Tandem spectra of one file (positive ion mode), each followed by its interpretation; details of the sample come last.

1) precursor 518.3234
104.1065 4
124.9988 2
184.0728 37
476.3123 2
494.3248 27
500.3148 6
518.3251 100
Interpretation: Fragments are those of a lysophosphatidylcholine. Mass fits LPC 18:3, C26H48NO7P, as [M+H]+. Double-bond position and branching are not determined. It comes off at 1.1 min.
Assigned peaks: 104.1065 C5H14NO+ | 124.9988 C2H6O4P+ | 184.0728 C5H15NO4P+ | 476.3123 C24H47NO6P+ | 500.3148 C26H47NO6P+ | 518.3251 C26H49NO7P+ (precursor)

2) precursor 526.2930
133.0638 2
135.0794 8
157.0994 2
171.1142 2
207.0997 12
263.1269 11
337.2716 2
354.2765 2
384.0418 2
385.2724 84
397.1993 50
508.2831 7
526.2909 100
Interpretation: lysophosphatidylethanolamine; LPE 22:6; C27H44NO7P; [M+H]+. It comes off at 1.2 min.
Assigned peaks: 135.0794 C9H11O+ | 263.1269 C15H19O4+ | 385.2724 C25H37O3+ | 508.2831 C27H43NO6P+ | 526.2909 C27H45NO7P+ (precursor)

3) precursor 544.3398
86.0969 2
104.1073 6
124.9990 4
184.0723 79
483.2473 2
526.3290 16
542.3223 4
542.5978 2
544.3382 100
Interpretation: Level 3: LPC 20:4 | C28H50NO7P | [M+H]+. Double-bond position and branching are not determined. It comes off at 1.2 min.
Assigned peaks: 104.1073 C5H14NO+ | 124.9990 C2H6O4P+ | 184.0723 C5H15NO4P+ | 526.3290 C28H49NO6P+ | 544.3382 C28H51NO7P+ (precursor)

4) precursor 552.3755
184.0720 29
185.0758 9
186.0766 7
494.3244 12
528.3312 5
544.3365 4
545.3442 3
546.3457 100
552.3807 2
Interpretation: Unknown. It comes off at 1.2 min.

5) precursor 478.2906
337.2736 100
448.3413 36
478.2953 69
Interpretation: [M+H]+ of LPE 18:2, C23H44NO7P (rule-based lipid annotation). It comes off at 1.2 min.
Assigned peaks: 337.2736 C21H37O3+ | 478.2953 C23H45NO7P+ (precursor)

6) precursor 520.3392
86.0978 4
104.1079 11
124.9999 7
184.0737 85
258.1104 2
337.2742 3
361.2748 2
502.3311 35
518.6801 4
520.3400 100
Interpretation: Lipid: LPC 18:2 (C26H50NO7P, [M+H]+). The chain is known only by its carbons and double bonds. It comes off at 1.3 min.
Assigned peaks: 104.1079 C5H14NO+ | 124.9999 C2H6O4P+ | 184.0737 C5H15NO4P+ | 337.2742 C21H37O3+ | 502.3311 C26H49NO6P+ | 520.3400 C26H51NO7P+ (precursor)

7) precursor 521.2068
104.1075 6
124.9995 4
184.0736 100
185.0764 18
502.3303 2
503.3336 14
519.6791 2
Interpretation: No annotation. It comes off at 1.3 min.

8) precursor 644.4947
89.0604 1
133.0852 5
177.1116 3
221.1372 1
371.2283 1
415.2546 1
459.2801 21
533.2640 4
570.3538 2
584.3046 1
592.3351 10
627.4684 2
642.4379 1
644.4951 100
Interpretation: C32H70NO11+; most likely C32H66O11 as [M+NH4]+. No structure assigned. Estimated probability 0.90. It comes off at 1.5 min.
Assigned peaks: 89.0604 C4H9O2+ | 133.0852 C6H13O3+ | 177.1116 C8H17O4+ | 221.1372 C10H21O5+ | 415.2546 C18H39O10+ | 459.2801 C20H43O11+ | 627.4684 C32H67O11+ | 644.4951 C32H70NO11+ (precursor)
Candidates for C32H66O11 [M+NH4]+, with the chance of each: CCCCCCCCCCCCOCCOCCOCCOCCOCCOCCOCCOCCOCCOCCO 0.35 | CCCCCCCCCCC(C)OCCOCCOCCOCCOCCOCCOCCOCCOCCOCCO (in silico) 0.03 | not listed 0.62

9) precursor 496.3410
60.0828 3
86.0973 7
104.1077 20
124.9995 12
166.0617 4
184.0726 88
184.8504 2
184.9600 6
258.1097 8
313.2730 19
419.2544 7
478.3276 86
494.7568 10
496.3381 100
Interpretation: Level 3: LPC 16:0 | C24H50NO7P | [M+H]+. It comes off at 1.6 min.
Assigned peaks: 86.0973 C5H12N+ | 104.1077 C5H14NO+ | 124.9995 C2H6O4P+ | 166.0617 C5H13NO3P+ | 184.0726 C5H15NO4P+ | 258.1097 C8H21NO6P+ | 313.2730 C19H37O3+ | 419.2544 C21H40O6P+ | 478.3276 C24H49NO6P+ | 496.3381 C24H51NO7P+ (precursor)

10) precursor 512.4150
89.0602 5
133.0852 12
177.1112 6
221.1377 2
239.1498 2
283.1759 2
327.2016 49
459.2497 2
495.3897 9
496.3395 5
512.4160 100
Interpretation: C26H58NO8+; most likely C26H54O8 as [M+NH4]+. No structure assigned. Class: Organooxygen compounds. Estimated probability 0.97. It comes off at 1.6 min.
Assigned peaks: 89.0602 C4H9O2+ | 133.0852 C6H13O3+ | 177.1112 C8H17O4+ | 327.2016 C14H31O8+ | 495.3897 C26H55O8+ | 512.4160 C26H58NO8+ (precursor)
Candidates for C26H54O8 [M+NH4]+, with the chance of each: Dodecylheptaglycol, CCCCCCCCCCCCOCCOCCOCCOCCOCCOCCOCCO 0.18 | CCCCCCCCCCC(C)OCCOCCOCCOCCOCCOCCOCCO (in silico) 0.07 | CCCCCCCC(CCCC)OCCOCCOCCOCCOCCOCCOCCO 0.06 | not listed 0.69

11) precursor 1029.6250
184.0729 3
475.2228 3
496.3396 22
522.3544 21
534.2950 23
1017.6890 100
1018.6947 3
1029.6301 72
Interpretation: No confident match or formula. It comes off at 1.7 min.

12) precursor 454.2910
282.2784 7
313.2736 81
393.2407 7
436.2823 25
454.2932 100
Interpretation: [M+H]+ of LPE 16:0, C21H44NO7P (rule-based lipid annotation). Branching and the place of the chain on the backbone are not determined. It comes off at 1.7 min.
Assigned peaks: 282.2784 C18H36NO+ | 313.2736 C19H37O3+ | 393.2407 C19H38O6P+ | 436.2823 C21H43NO6P+ | 454.2932 C21H45NO7P+ (precursor)

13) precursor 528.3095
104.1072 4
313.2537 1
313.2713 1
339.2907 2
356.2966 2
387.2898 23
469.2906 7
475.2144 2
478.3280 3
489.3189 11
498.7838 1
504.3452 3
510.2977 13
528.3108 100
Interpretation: [M+H]+ of LPE 22:5, C27H46NO7P (rule-based lipid annotation). The chain is known only by its carbons and double bonds. It comes off at 1.7 min.
Assigned peaks: 313.2537 C22H33O+ | 339.2907 C21H39O3+ | 356.2966 C24H38NO+ | 387.2898 C25H39O3+ | 510.2977 C27H45NO6P+ | 528.3108 C27H47NO7P+ (precursor)

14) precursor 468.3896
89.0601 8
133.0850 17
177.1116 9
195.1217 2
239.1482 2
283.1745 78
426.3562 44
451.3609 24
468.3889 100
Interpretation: C24H54NO7+; most likely C24H50O7 as [M+NH4]+. No structure assigned. Class: Organooxygen compounds. Estimated probability 0.96. It comes off at 1.8 min.
Assigned peaks: 283.1745 C12H27O7+ | 451.3609 C24H51O7+ | 468.3889 C24H54NO7+ (precursor)
Candidates for C24H50O7 [M+NH4]+, with the chance of each: Hexaethylene glycol monododecyl ether, CCCCCCCCCCCCOCCOCCOCCOCCOCCOCCO 0.45 | CCCCCCCCCCC(C)OCCOCCOCCOCCOCCOCCO (in silico) 0.04 | CCCCCCCC(CCCC)OCCOCCOCCOCCOCCOCCO 0.03 | not listed 0.48

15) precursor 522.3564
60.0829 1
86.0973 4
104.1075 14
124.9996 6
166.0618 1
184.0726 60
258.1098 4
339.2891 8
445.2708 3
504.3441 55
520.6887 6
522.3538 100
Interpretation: lysophosphatidylcholine; LPC 18:1; C26H52NO7P; [M+H]+. It comes off at 1.8 min.
Assigned peaks: 86.0973 C5H12N+ | 104.1075 C5H14NO+ | 124.9996 C2H6O4P+ | 184.0726 C5H15NO4P+ | 258.1098 C8H21NO6P+ | 339.2891 C21H39O3+ | 445.2708 C23H42O6P+ | 504.3441 C26H51NO6P+ | 522.3538 C26H53NO7P+ (precursor)

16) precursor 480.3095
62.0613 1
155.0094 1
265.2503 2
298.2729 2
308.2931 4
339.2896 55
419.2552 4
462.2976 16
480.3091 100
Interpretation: lysophosphatidylethanolamine; LPE 18:1; C23H46NO7P; [M+H]+. Double-bond position and branching are not determined. It comes off at 1.9 min.
Assigned peaks: 298.2729 C18H36NO2+ | 308.2931 C20H38NO+ | 339.2896 C21H39O3+ | 419.2552 C21H40O6P+ | 462.2976 C23H45NO6P+ | 480.3091 C23H47NO7P+ (precursor)

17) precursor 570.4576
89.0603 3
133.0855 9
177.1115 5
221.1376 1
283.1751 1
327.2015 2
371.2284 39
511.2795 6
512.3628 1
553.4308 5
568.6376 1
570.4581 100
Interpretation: C29H64NO9+; most likely C29H60O9 as [M+NH4]+. No structure assigned. Class: Organooxygen compounds. Estimated probability 0.96. It comes off at 2.0 min.
Assigned peaks: 89.0603 C4H9O2+ | 133.0855 C6H13O3+ | 177.1115 C8H17O4+ | 327.2015 C14H31O8+ | 371.2284 C16H35O9+ | 553.4308 C29H61O9+ | 570.4581 C29H64NO9+ (precursor)
Candidates for C29H60O9 [M+NH4]+, with the chance of each: CCCCCCCCCCCC(C)OCCOCCOCCOCCOCCOCCOCCOCCO 0.23 | CCCCCCCCCCCCCOCCOCCOCCOCCOCCOCCOCCOCCO 0.06 | CCCCCCC(CCCCCC)OCCOCCOCCOCCOCCOCCOCCOCCO (in silico) 0.03 | not listed 0.68

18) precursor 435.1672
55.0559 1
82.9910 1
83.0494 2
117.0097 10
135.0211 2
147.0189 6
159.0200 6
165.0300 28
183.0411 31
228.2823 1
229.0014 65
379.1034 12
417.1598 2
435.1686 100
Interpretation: C19H33O7P2+; most likely C19H32O7P2 as [M+H]+. No structure assigned. Class: Benzene and substituted derivatives. Estimated probability 0.95. It comes off at 2.0 min.
Assigned peaks: 159.0200 C6H8O3P+ | 165.0300 C5H10O4P+ | 229.0014 C5H11O6P2+ | 435.1686 C19H33O7P2+ (precursor)
Candidates for C19H32O7P2 [M+H]+, with the chance of each: CC(C)(C)c1ccc(OP2OCC(CO)(COP(O)O)CO2)c(C(C)(C)C)c1 (in silico) 0.20 | not listed 0.80

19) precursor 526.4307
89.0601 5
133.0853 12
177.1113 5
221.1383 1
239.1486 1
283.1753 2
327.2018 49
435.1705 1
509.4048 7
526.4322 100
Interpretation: C27H60NO8+; most likely C27H56O8 as [M+NH4]+. No structure assigned. Class: Organooxygen compounds. Estimated probability 0.92. It comes off at 2.0 min.
Assigned peaks: 327.2018 C14H31O8+ | 509.4048 C27H57O8+ | 526.4322 C27H60NO8+ (precursor)

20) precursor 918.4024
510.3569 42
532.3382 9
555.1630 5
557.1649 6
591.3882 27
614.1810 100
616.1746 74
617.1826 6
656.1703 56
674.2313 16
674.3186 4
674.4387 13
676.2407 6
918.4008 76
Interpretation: Unknown. It comes off at 2.0 min.

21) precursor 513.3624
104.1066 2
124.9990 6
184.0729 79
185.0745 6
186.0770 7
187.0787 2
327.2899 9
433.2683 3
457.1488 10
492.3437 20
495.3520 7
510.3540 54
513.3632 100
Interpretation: Unknown. It comes off at 2.0 min.

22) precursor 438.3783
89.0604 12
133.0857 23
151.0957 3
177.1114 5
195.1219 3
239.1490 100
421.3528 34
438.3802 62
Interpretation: C23H52NO6+; most likely C23H48O6 as [M+NH4]+. No structure assigned. Class: Organooxygen compounds. Estimated probability 0.98. It comes off at 2.1 min.
Assigned peaks: 239.1490 C10H23O6+ | 421.3528 C23H49O6+ | 438.3802 C23H52NO6+ (precursor)
Candidates for C23H48O6 [M+NH4]+, with the chance of each: 2-[2-[2-[2-(2-tridecoxyethoxy)ethoxy]ethoxy]ethoxy]ethanol, CCCCCCCCCCCCCOCCOCCOCCOCCOCCO 0.20 | CCCCCCCCCCCC(C)OCCOCCOCCOCCOCCO (in silico) 0.08 | CC(C)CC(C)CCCC(C)CCOCCOCCOCCOCCOCCO 0.03 | not listed 0.69

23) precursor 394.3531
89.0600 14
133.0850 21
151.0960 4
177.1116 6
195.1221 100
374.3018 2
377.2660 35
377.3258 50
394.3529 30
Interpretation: C21H48NO5+; most likely C21H44O5 as [M+NH4]+. No structure assigned. Class: Organooxygen compounds. Estimated probability 0.93. It comes off at 2.2 min.
Assigned peaks: 195.1221 C8H19O5+ | 377.3258 C21H45O5+ | 394.3529 C21H48NO5+ (precursor)
Candidates for C21H44O5 [M+NH4]+, with the chance of each: 2-[2-[2-(2-tridecoxyethoxy)ethoxy]ethoxy]ethanol, CCCCCCCCCCCCCOCCOCCOCCOCCO 0.26 | 2-[2-[2-[2-(11-methyldodecoxy)ethoxy]ethoxy]ethoxy]ethanol, CC(C)CCCCCCCCCCOCCOCCOCCOCCO 0.03 | not listed 0.71

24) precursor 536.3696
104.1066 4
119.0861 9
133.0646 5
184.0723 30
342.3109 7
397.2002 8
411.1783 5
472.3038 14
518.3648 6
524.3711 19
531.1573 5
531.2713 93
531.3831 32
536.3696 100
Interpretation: Level 3: LPC 19:1 | C27H54NO7P | [M+H]+. It comes off at 2.2 min.
Assigned peaks: 104.1066 C5H14NO+ | 119.0861 C9H11+ | 133.0646 C9H9O+ | 184.0723 C5H15NO4P+ | 536.3696 C27H55NO7P+ (precursor)

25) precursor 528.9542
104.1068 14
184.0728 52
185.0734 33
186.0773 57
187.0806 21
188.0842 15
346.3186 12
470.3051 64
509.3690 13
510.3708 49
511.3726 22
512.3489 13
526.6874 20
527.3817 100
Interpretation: No confident match or formula. It comes off at 2.5 min.

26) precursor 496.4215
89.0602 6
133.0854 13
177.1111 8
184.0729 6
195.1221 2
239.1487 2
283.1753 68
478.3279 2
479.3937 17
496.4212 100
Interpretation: C26H58NO7+; most likely C26H54O7 as [M+NH4]+. No structure assigned. Class: Organooxygen compounds. Estimated probability 0.99. It comes off at 2.5 min.
Assigned peaks: 283.1753 C12H27O7+ | 479.3937 C26H55O7+ | 496.4212 C26H58NO7+ (precursor)
Candidates for C26H54O7 [M+NH4]+, with the chance of each: 3,6,9,12,15,18-Hexaoxadotriacontan-1-ol, CCCCCCCCCCCCCCOCCOCCOCCOCCOCCOCCO 0.30 | CCCCCCCCCCCCC(C)OCCOCCOCCOCCOCCOCCO (in silico) 0.07 | not listed 0.63

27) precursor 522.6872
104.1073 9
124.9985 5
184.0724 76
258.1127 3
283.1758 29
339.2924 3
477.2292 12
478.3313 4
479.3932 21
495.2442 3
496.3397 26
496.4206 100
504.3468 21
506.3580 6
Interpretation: No confident match or formula. It comes off at 2.5 min.

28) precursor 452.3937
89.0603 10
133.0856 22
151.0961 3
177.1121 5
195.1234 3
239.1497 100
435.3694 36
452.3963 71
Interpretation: C24H54NO6+; most likely C24H50O6 as [M+NH4]+. No structure assigned. Class: Organooxygen compounds. Estimated probability 0.98. It comes off at 2.6 min.
Assigned peaks: 239.1497 C10H23O6+ | 435.3694 C24H51O6+ | 452.3963 C24H54NO6+ (precursor)
Candidates for C24H50O6 [M+NH4]+, with the chance of each: CCCCCCCCCCCCCCOCCOCCOCCOCCOCCO 0.43 | CCCCCCCCCCCCC(C)OCCOCCOCCOCCOCCO (in silico) 0.05 | not listed 0.52

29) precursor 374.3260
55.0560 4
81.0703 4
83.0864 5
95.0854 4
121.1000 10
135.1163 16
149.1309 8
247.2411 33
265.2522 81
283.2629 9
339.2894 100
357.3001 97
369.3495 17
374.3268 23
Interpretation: Lipid MG 18:1 (C21H40O4, [M+NH4]+); chains and positions are not fixed. Estimated probability 0.90. It comes off at 2.9 min.
Assigned peaks: 83.0864 C6H11+ | 95.0854 C7H11+ | 135.1163 C10H15+ | 247.2411 C18H31+ | 265.2522 C18H33O+ | 283.2629 C18H35O2+ | 339.2894 C21H39O3+ | 357.3001 C21H41O4+ | 374.3268 C21H44NO4+ (precursor)

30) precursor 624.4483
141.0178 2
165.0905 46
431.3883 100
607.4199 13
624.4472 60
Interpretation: C35H62NO8+; most likely C35H58O8 as [M+NH4]+. No structure assigned. Class: Prenol lipids. Estimated probability 1.00. It comes off at 3.1 min.
Assigned peaks: 165.0905 C10H13O2+ | 431.3883 C29H51O2+ | 607.4199 C35H59O8+ | 624.4472 C35H62NO8+ (precursor)
Candidates for C35H58O8 [M+NH4]+, with the chance of each: Cc1c(C)c2c(c(C)c1OC1OC(C(=O)O)C(O)C(O)C1O)CCC(C)(CCCC(C)CCCC(C)CCCC(C)C)O2 (in silico) 0.23 | not listed 0.77

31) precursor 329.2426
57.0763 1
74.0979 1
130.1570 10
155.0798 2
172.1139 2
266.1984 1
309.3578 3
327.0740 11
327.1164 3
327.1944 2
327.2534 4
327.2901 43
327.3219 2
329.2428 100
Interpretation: Unassigned. It comes off at 3.2 min.

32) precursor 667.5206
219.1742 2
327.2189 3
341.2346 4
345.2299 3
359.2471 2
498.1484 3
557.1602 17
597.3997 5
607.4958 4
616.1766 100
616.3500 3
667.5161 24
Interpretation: No confident match or formula. It comes off at 3.2 min.

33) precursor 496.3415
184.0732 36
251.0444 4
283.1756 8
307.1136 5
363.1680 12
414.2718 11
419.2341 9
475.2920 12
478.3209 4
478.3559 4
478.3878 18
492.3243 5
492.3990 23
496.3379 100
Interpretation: lysophosphatidylcholine; LPC 16:0; C24H50NO7P; [M+H]+. Branching and the place of the chain on the backbone are not determined. It comes off at 3.5 min.
Assigned peaks: 184.0732 C5H15NO4P+ | 496.3379 C24H51NO7P+ (precursor)

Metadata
Source: Mus musculus
Study design: Mouse dams were fed control, Mediterranean or Western high-fat diets, with or without bisphenol A, before and during pregnancy and lactation. Offspring were weaned onto control diet and their plasma was profiled by untargeted LC-MS at 10 months. The study asks whether prenatal diet affects metabolic programming.
Treatment: maternal Mediterranean high-fat diet, no BPA
Time: 10 months
Material: plasma
Data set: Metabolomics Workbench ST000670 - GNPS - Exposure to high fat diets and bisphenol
